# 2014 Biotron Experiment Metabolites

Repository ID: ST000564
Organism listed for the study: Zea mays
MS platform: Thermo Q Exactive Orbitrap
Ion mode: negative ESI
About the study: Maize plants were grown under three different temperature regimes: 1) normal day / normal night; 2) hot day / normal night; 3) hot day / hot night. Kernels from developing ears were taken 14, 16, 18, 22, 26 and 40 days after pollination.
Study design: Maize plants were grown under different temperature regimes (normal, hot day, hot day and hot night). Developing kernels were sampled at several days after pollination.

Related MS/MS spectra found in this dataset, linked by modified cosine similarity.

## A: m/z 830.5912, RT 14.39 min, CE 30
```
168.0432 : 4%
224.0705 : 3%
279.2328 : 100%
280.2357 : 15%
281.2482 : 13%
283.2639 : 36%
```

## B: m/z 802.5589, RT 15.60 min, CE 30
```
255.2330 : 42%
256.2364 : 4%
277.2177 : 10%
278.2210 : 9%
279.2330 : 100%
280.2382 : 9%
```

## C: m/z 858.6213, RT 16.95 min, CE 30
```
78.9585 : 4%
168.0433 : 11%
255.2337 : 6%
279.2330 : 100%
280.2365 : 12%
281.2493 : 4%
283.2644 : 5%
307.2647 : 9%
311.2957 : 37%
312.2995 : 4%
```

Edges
C vs A: delta m/z 28.0301, +C2H4
A vs B: delta m/z 28.0322, +C2H4

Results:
A: [M+HCOO]- of C44H84NO8P. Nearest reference: PC 36:2; the fit is partial. Only the total of carbons and double bonds is known. Belongs to phosphatidylcholine.
C: A +C2H4, so C46H88NO8P as [M+HCOO]-; structure inferred from the neighbour only. Reads as C2H4 more (chain two carbons longer, or two methyls).
B: C42H80NO8P, [M+HCOO]-: PC 16:0_18:2 or an isomer (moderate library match). Belongs to phosphatidylcholine.
